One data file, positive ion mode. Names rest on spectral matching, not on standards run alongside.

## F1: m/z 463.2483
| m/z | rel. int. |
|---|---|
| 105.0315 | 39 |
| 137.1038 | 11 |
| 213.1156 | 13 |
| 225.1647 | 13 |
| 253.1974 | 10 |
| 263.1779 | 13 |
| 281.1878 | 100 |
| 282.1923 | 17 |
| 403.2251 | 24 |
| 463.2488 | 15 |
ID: The ion is C29H35O5+. (p = 0.94). RT = 5.6 min.
Assigned peaks: 105.0315 C7H5O+; 225.1647 C17H21+; 253.1974 C19H25+; 263.1779 C20H23+; 281.1878 C20H25O+; 403.2251 C27H31O3+; 463.2488 precursor

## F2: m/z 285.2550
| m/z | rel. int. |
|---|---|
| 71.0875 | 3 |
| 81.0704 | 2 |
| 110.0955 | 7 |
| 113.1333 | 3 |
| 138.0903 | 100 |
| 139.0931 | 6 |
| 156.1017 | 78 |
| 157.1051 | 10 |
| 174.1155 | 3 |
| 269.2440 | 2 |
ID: C16H33N2O2+; most likely C16H29NO2 as [M+NH4]+. No structure assigned. (p = 0.93). RT = 5.9 min.
Assigned peaks: 110.0955 C7H12N+; 138.0903 C8H12NO+; 156.1017 C8H14NO2+
Possible structures for C16H29NO2 [M+NH4]+ (probability): CCCCCCCCOC(=O)CCCCCCC#N (in silico) (0.14); CCCCC(CC)COC(=O)CCCCCCC#N (in silico) (0.05); other (0.81)

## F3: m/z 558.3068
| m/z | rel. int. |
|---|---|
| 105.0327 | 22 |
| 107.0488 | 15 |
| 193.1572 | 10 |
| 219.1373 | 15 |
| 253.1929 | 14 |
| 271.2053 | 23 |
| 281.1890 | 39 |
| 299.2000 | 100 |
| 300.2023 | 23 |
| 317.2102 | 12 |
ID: C31H44NO8+; most likely C31H40O8 as [M+NH4]+. No structure assigned. (p = 0.91). RT = 6.0 min.
Assigned peaks: 105.0327 C7H5O+; 107.0488 C7H7O+; 193.1572 C13H21O+; 219.1373 C14H19O2+; 253.1929 C19H25+; 271.2053 C19H27O+; 281.1890 C20H25O+; 299.2000 C20H27O2+; 317.2102 C20H29O3+

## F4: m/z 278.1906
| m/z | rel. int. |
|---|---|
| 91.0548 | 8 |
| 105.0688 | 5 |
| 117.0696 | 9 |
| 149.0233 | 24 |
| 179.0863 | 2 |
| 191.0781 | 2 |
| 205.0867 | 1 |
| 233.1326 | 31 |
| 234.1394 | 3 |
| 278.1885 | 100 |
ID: The ion is C20H24N+. (p = 1.00). RT = 6.2 min.
Assigned peaks: 91.0548 C7H7+; 105.0688 C8H9+; 117.0696 C9H9+; 179.0863 C14H11+; 233.1326 C18H17+; 278.1885 precursor

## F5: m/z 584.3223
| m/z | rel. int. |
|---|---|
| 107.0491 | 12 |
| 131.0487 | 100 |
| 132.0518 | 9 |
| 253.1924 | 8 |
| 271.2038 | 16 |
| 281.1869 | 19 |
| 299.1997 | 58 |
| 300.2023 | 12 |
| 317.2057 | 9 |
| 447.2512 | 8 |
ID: C33H46NO8+; most likely C33H42O8 as [M+NH4]+. No structure assigned. (p = 0.99). RT = 6.4 min.
Assigned peaks: 107.0491 C7H7O+; 131.0487 C9H7O+; 253.1924 C19H25+; 271.2038 C19H27O+; 281.1869 C20H25O+; 299.1997 C20H27O2+; 447.2512 C29H35O4+

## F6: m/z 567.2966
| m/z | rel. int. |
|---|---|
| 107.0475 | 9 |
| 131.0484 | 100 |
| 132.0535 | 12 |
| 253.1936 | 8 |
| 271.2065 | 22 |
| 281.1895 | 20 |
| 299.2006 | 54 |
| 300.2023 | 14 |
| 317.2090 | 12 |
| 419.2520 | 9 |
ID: C33H43O8+; most likely C33H42O8 as [M+H]+. No structure assigned. (p = 0.97). RT = 6.5 min.
Assigned peaks: 107.0475 C7H7O+; 131.0484 C9H7O+; 253.1936 C19H25+; 271.2065 C19H27O+; 281.1895 C20H25O+; 299.2006 C20H27O2+; 317.2090 C20H29O3+

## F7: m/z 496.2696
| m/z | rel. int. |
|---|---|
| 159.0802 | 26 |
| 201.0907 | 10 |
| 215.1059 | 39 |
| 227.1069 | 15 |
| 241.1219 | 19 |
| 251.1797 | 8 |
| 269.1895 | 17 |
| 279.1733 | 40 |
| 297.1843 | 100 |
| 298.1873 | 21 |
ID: C29H38NO6+; most likely C29H34O6 as [M+NH4]+. No structure assigned. (p = 0.98). RT = 6.5 min.
Assigned peaks: 159.0802 C11H11O+; 201.0907 C13H13O2+; 215.1059 C14H15O2+; 227.1069 C15H15O2+; 241.1219 C16H17O2+; 251.1797 C19H23+; 269.1895 C19H25O+; 279.1733 C20H23O+; 297.1843 C20H25O2+

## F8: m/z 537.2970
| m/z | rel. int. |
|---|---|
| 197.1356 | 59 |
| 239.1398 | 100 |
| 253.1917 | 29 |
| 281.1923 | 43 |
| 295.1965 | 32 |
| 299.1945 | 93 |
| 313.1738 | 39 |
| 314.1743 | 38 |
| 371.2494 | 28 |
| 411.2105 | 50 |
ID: The ion is C31H41N2O6+. Another ion of the same compound would help confirm this. (p = 0.96). RT = 6.5 min.
Assigned peaks: 299.1945 C15H27N2O4+; 313.1738 C15H25N2O5+; 314.1743 C19H24NO3+

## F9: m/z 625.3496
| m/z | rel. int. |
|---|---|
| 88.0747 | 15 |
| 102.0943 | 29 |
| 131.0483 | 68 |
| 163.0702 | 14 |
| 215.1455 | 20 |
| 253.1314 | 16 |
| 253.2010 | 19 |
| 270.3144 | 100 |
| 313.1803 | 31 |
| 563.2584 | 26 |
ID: The ion is C35H49N2O8+. Another ion of the same compound would help confirm this. (p = 0.95). RT = 6.5 min.
Assigned peaks: 88.0747 C4H10NO+; 131.0483 C9H7O+; 163.0702 C5H11N2O4+; 253.1314 C16H17N2O+; 270.3144 C18H40N+; 313.1803 C20H25O3+

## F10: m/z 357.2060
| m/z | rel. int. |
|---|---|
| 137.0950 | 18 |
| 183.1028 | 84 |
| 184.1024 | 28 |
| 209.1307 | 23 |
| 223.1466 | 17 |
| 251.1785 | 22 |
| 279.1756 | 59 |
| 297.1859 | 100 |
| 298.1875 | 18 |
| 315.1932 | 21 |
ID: The ion is C22H29O4+. (p = 0.96). RT = 6.5 min.
Assigned peaks: 137.0950 C9H13O+; 183.1028 C10H15O3+; 209.1307 C16H17+; 223.1466 C17H19+; 251.1785 C19H23+; 279.1756 C20H23O+; 297.1859 C20H25O2+; 315.1932 C20H27O3+

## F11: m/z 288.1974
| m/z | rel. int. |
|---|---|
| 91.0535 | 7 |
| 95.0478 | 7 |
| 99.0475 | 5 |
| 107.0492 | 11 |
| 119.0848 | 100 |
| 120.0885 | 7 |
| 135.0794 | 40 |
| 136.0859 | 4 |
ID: C18H26NO2+; most likely C18H22O2 as [M+NH4]+. No structure assigned. (p = 0.97). RT = 6.6 min.
Assigned peaks: 91.0535 C7H7+; 95.0478 C6H7O+; 107.0492 C7H7O+; 119.0848 C9H11+; 135.0794 C9H11O+
Possible structures for C18H22O2 [M+NH4]+ (probability): Dicumyl peroxide, CC(C)(OOC(C)(C)c1ccccc1)c1ccccc1 (0.10); other (0.90)

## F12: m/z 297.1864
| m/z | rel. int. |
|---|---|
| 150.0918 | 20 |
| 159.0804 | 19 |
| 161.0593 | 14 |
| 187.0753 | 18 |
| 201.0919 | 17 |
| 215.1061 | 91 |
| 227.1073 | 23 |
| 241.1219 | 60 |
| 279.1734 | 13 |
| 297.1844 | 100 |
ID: The ion is C20H25O2+. (p = 0.96). RT = 6.7 min.
Assigned peaks: 159.0804 C11H11O+; 161.0593 C10H9O2+; 187.0753 C12H11O2+; 201.0919 C13H13O2+; 215.1061 C14H15O2+; 227.1073 C15H15O2+; 241.1219 C16H17O2+; 279.1734 C20H23O+; 297.1844 precursor

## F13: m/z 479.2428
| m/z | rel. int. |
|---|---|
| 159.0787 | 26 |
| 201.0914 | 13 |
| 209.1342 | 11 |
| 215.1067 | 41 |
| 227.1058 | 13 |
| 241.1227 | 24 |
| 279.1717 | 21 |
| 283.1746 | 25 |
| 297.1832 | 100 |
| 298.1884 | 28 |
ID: The ion is C29H35O6+. (p = 1.00). RT = 6.8 min.
Assigned peaks: 159.0787 C11H11O+; 201.0914 C13H13O2+; 209.1342 C16H17+; 215.1067 C14H15O2+; 227.1058 C15H15O2+; 241.1227 C16H17O2+; 279.1717 C20H23O+; 297.1832 C20H25O2+

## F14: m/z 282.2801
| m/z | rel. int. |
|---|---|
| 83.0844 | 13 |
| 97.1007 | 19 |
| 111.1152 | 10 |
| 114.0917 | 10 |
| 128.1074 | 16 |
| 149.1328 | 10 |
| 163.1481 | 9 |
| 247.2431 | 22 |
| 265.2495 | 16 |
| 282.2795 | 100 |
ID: FA 18:1 amide, C18H35NO, [M+H]+ (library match). RT = 7.6 min.
Assigned peaks: 83.0844 C6H11+; 97.1007 C7H13+; 111.1152 C8H15+; 114.0917 C6H12NO+; 128.1074 C7H14NO+; 149.1328 C11H17+; 247.2431 C18H31+; 265.2495 C18H33O+; 282.2795 precursor

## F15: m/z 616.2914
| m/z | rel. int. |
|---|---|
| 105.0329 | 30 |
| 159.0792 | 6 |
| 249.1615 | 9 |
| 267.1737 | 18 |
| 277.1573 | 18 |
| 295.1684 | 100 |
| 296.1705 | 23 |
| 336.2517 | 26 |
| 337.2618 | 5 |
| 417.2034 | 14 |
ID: The ion is C36H42NO8+. (p = 1.00). RT = 7.7 min.
Assigned peaks: 105.0329 C7H5O+; 159.0792 C11H11O+; 249.1615 C19H21+; 267.1737 C19H23O+; 277.1573 C20H21O+; 295.1684 C20H23O2+; 336.2517 C20H34NO3+; 417.2034 C27H29O4+

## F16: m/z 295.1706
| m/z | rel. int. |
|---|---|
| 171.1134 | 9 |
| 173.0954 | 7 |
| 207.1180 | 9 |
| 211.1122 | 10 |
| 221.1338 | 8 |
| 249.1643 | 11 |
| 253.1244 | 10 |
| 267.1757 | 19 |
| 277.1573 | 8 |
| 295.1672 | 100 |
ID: Tentative composition C20H23O2+. (p = 0.80). RT = 8.2 min.
Assigned peaks: 173.0954 C12H13O+; 207.1180 C16H15+; 211.1122 C15H15O+; 221.1338 C17H17+; 249.1643 C19H21+; 253.1244 C17H17O2+; 267.1757 C19H23O+; 277.1573 C20H21O+; 295.1672 precursor

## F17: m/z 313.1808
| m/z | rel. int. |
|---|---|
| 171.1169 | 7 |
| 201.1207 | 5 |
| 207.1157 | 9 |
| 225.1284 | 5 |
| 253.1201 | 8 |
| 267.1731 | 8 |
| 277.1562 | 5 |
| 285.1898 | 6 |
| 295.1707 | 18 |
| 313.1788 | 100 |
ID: Tentative composition C20H25O3+. (p = 0.77). RT = 8.3 min.
Assigned peaks: 171.1169 C13H15+; 207.1157 C16H15+; 225.1284 C16H17O+; 253.1201 C17H17O2+; 267.1731 C19H23O+; 277.1562 C20H21O+; 295.1707 C20H23O2+; 313.1788 precursor

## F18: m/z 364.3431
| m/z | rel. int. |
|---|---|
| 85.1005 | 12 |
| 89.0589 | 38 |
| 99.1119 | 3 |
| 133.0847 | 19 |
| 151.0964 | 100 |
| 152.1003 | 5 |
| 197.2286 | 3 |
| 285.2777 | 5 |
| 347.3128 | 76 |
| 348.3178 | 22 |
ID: C20H46NO4+; most likely C20H42O4 as [M+NH4]+. No structure assigned. Likely class: Organooxygen compounds. (p = 0.95). RT = 8.4 min.
Assigned peaks: 85.1005 C6H13+; 151.0964 C6H15O4+; 285.2777 C18H37O2+; 347.3128 C20H43O4+
Possible structures for C20H42O4 [M+NH4]+ (probability): 2-[2-(2-tetradecoxyethoxy)ethoxy]ethanol, CCCCCCCCCCCCCCOCCOCCOCCO (0.47); other (0.53)

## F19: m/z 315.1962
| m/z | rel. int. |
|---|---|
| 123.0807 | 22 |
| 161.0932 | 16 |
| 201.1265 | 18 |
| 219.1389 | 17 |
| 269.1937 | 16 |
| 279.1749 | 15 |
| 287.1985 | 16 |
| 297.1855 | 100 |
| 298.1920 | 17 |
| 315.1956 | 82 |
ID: The ion is C20H27O3+. (p = 0.98). RT = 8.5 min.
Assigned peaks: 123.0807 C8H11O+; 201.1265 C14H17O+; 219.1389 C14H19O2+; 279.1749 C20H23O+; 287.1985 C19H27O2+; 297.1855 C20H25O2+; 315.1956 precursor

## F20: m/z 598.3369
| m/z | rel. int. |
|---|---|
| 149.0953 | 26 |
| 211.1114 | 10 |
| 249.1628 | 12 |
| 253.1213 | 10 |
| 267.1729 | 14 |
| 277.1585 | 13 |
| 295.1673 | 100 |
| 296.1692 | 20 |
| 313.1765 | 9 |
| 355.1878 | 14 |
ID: C34H48NO8+; most likely C34H44O8 as [M+NH4]+. No structure assigned. Likely class: Prenol lipids. (p = 0.95). RT = 8.7 min.
Assigned peaks: 149.0953 C10H13O+; 211.1114 C15H15O+; 249.1628 C19H21+; 253.1213 C17H17O2+; 267.1729 C19H23O+; 277.1585 C20H21O+; 295.1673 C20H23O2+; 313.1765 C20H25O3+; 355.1878 C22H27O4+

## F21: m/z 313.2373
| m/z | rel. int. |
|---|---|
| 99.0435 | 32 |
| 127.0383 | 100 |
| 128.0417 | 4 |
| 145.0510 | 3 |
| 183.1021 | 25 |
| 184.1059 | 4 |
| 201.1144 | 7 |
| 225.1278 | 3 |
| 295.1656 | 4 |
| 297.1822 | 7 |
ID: C18H33O4+; most likely C18H32O4 as [M+H]+. No structure assigned. (p = 0.93). RT = 8.7 min.
Assigned peaks: 99.0435 C5H7O2+; 127.0383 C6H7O3+; 183.1021 C10H15O3+

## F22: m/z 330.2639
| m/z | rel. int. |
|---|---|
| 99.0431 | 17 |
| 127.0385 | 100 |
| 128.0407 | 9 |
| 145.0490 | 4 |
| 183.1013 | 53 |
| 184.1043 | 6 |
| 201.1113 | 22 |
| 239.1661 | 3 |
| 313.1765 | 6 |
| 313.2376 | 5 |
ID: C18H36NO4+; most likely C18H32O4 as [M+NH4]+. No structure assigned. (p = 0.94). RT = 8.8 min.
Assigned peaks: 99.0431 C5H7O2+; 127.0385 C6H7O3+; 201.1113 C10H17O4+; 313.2376 C18H33O4+

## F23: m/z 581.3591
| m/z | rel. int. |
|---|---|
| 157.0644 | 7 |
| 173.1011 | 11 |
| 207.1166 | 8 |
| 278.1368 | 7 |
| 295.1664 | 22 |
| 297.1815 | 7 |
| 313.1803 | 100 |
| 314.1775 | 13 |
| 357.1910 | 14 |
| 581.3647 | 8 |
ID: The ion is C34H49N2O6+. Another ion of the same compound would help confirm this. (p = 0.97). RT = 8.9 min.
Assigned peaks: 157.0644 C11H9O+; 207.1166 C16H15+; 278.1368 C15H20NO4+; 313.1803 C20H25O3+

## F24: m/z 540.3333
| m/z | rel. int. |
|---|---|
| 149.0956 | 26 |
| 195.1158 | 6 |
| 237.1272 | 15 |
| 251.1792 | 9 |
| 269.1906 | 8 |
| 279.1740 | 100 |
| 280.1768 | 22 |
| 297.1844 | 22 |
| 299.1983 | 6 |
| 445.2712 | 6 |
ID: C32H46NO6+; most likely C32H42O6 as [M+NH4]+. No structure assigned. (p = 0.98). RT = 8.9 min.
Assigned peaks: 149.0956 C10H13O+; 195.1158 C15H15+; 237.1272 C17H17O+; 251.1792 C19H23+; 269.1906 C19H25O+; 279.1740 C20H23O+; 297.1844 C20H25O2+; 299.1983 C20H27O2+; 445.2712 C30H37O3+

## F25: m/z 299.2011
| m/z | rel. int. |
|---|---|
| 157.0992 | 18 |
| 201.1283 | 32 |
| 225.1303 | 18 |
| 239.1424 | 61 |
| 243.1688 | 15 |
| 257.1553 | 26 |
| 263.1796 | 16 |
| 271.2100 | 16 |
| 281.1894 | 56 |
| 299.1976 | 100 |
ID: The ion is C20H27O2+. (p = 0.94). RT = 8.9 min.
Assigned peaks: 157.0992 C12H13+; 201.1283 C14H17O+; 239.1424 C17H19O+; 257.1553 C17H21O2+; 263.1796 C20H23+; 281.1894 C20H25O+; 299.1976 precursor

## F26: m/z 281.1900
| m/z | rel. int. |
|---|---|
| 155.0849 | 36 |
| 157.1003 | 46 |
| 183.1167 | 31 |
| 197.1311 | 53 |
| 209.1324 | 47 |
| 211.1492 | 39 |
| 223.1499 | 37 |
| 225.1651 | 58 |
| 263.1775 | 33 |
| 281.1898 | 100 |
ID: The ion is C20H25O+. (p = 0.99). RT = 9.0 min.
Assigned peaks: 155.0849 C12H11+; 157.1003 C12H13+; 183.1167 C14H15+; 197.1311 C15H17+; 209.1324 C16H17+; 211.1492 C16H19+; 223.1499 C17H19+; 225.1651 C17H21+; 263.1775 C20H23+; 281.1898 precursor

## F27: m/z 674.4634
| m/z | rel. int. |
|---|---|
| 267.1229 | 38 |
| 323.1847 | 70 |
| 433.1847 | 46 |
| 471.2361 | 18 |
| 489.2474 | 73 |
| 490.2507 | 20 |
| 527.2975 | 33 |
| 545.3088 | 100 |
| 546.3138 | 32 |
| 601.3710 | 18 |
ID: C39H64NO8+; most likely C39H60O8 as [M+NH4]+. No structure assigned. Likely class: Benzene and substituted derivatives. (p = 0.92). RT = 9.1 min.
Assigned peaks: 267.1229 C14H19O5+; 323.1847 C18H27O5+; 433.1847 C23H29O8+; 489.2474 C27H37O8+; 545.3088 C31H45O8+; 601.3710 C35H53O8+
Possible structures for C39H60O8 [M+NH4]+ (probability): CC(C)(C)c1cc(CCC(=O)OCC(CO)(CO)COC(=O)CCc2cc(C(C)(C)C)c(O)c(C(C)(C)C)c2)cc(C(C)(C)C)c1O (0.54); other (0.46)

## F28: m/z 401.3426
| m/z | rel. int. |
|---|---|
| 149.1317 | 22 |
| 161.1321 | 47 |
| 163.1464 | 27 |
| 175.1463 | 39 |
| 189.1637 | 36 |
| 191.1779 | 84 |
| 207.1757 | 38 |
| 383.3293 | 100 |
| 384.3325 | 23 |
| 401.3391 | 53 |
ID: C27H45O2+; most likely C27H44O2 as [M+H]+. No structure assigned. (p = 0.80). RT = 9.1 min.
Assigned peaks: 149.1317 C11H17+; 161.1321 C12H17+; 163.1464 C12H19+; 175.1463 C13H19+; 189.1637 C14H21+; 191.1779 C14H23+; 207.1757 C14H23O+; 383.3293 C27H43O+; 401.3391 precursor
Possible structures for C27H44O2 [M+H]+ (probability): CC1(C)C(O)CCC2(C)C1CCC1(C)C2CCC2C1(C)CCC1(C)CCC3OC321 (0.10); CC12CCC(=O)C1C1CCC3C4(C)CCC(O)C(C)(C)C4CCC3(C)C1(C)CC2 (0.09); other (0.81)

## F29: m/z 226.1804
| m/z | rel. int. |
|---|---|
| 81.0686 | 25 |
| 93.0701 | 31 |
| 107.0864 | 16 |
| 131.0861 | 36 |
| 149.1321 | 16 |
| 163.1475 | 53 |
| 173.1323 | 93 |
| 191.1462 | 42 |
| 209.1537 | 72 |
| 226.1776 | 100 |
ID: The ion is C13H24NO2+. (p = 1.00). RT = 9.2 min.
Assigned peaks: 81.0686 C6H9+; 93.0701 C7H9+; 107.0864 C8H11+; 131.0861 C10H11+; 149.1321 C11H17+; 163.1475 C12H19+; 173.1323 C13H17+; 209.1537 C13H21O2+; 226.1776 precursor

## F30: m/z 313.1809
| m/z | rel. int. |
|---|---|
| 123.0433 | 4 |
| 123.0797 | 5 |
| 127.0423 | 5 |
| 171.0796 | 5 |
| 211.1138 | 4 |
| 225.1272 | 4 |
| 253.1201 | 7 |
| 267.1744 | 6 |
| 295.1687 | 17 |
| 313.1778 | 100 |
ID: Tentative composition C20H25O3+. (p = 0.89). RT = 9.5 min.
Assigned peaks: 123.0433 C7H7O2+; 123.0797 C8H11O+; 171.0796 C12H11O+; 211.1138 C15H15O+; 225.1272 C16H17O+; 253.1201 C17H17O2+; 267.1744 C19H23O+; 295.1687 C20H23O2+; 313.1778 precursor

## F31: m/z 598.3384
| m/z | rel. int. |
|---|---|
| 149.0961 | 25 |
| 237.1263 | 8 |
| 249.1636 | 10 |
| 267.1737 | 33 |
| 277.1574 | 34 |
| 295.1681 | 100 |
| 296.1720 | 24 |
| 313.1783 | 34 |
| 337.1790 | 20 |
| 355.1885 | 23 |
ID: C34H48NO8+; most likely C34H44O8 as [M+NH4]+. No structure assigned. (p = 0.98). RT = 9.7 min.
Assigned peaks: 149.0961 C10H13O+; 237.1263 C17H17O+; 249.1636 C19H21+; 267.1737 C19H23O+; 277.1574 C20H21O+; 295.1681 C20H23O2+; 313.1783 C20H25O3+; 337.1790 C22H25O3+; 355.1885 C22H27O4+

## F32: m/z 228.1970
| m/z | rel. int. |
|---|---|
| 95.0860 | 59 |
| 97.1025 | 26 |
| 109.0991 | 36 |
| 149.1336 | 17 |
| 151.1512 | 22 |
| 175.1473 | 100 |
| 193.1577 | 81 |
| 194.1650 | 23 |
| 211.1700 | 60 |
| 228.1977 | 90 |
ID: The ion is C13H26NO2+. (p = 1.00). RT = 9.7 min.
Assigned peaks: 95.0860 C7H11+; 97.1025 C7H13+; 109.0991 C8H13+; 149.1336 C11H17+; 175.1473 C13H19+; 193.1577 C13H21O+; 211.1700 C13H23O2+; 228.1977 precursor

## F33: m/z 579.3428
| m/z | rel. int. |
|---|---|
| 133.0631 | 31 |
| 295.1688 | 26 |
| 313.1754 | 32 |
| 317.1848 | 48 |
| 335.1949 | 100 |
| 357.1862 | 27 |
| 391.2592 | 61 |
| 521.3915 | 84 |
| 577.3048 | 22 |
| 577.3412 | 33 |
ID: The ion is C34H47N2O6+. Another ion of the same compound would help confirm this. (p = 0.97). RT = 9.9 min.
Assigned peaks: 133.0631 C9H9O+; 295.1688 C20H23O2+; 313.1754 C15H25N2O5+; 317.1848 C18H25N2O3+; 335.1949 C18H27N2O4+; 357.1862 C25H25O2+

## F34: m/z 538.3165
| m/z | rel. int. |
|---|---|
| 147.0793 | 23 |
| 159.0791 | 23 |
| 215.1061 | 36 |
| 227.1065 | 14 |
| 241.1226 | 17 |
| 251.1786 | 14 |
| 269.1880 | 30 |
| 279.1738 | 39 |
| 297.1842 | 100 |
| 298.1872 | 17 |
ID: C32H44NO6+; most likely C32H40O6 as [M+NH4]+. No structure assigned. (p = 0.98). RT = 9.9 min.
Assigned peaks: 147.0793 C10H11O+; 159.0791 C11H11O+; 215.1061 C14H15O2+; 227.1065 C15H15O2+; 241.1226 C16H17O2+; 251.1786 C19H23+; 269.1880 C19H25O+; 279.1738 C20H23O+; 297.1842 C20H25O2+

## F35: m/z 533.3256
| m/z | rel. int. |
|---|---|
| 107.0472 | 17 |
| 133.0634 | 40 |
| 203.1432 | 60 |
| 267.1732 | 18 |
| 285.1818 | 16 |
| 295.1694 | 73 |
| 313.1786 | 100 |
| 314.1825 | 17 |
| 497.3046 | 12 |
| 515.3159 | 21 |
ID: The ion is C34H45O5+. (p = 0.91). RT = 9.9 min.
Assigned peaks: 107.0472 C7H7O+; 133.0634 C9H9O+; 203.1432 C14H19O+; 267.1732 C19H23O+; 285.1818 C19H25O2+; 295.1694 C20H23O2+; 313.1786 C20H25O3+; 497.3046 C34H41O3+; 515.3159 C34H43O4+

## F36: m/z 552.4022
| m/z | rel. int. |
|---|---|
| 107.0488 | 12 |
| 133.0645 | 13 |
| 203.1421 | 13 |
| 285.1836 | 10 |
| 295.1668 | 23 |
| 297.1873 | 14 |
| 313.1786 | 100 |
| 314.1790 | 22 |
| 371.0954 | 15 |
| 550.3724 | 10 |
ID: The ion is C30H54N3O6+. Another ion of the same compound would help confirm this. (p = 0.90). RT = 10.0 min.
Assigned peaks: 107.0488 C7H7O+; 133.0645 C9H9O+; 203.1421 C14H19O+; 297.1873 C20H25O2+; 313.1786 C15H25N2O5+

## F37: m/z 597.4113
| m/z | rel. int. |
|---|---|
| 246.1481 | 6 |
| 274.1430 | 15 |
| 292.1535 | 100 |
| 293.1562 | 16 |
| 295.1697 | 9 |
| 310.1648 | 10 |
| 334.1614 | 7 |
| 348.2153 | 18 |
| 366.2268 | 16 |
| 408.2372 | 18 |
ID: Formula only (level 4): ion C30H58N2NaO8+; adduct uncertain. RT = 10.3 min.
Assigned peaks: 348.2153 C18H31NNaO4+; 366.2268 C18H33NNaO5+; 408.2372 C20H35NNaO6+

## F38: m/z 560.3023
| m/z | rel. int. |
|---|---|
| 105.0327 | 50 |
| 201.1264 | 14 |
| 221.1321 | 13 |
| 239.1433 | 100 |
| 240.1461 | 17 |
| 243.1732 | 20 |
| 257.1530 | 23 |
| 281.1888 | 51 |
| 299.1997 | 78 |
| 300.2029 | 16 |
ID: C34H42NO6+; most likely C34H38O6 as [M+NH4]+. No structure assigned. (p = 0.99). RT = 10.6 min.
Assigned peaks: 105.0327 C7H5O+; 201.1264 C14H17O+; 221.1321 C17H17+; 239.1433 C17H19O+; 243.1732 C17H23O+; 257.1530 C17H21O2+; 281.1888 C20H25O+; 299.1997 C20H27O2+

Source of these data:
Sample origin: Euphorbia weberbaueri
MS platform: Maxis II q-TOF
Preparation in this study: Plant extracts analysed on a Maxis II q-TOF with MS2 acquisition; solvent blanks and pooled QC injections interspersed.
Study: Various plant parts
Keywords: Euphorbia, LC-MS
MassIVE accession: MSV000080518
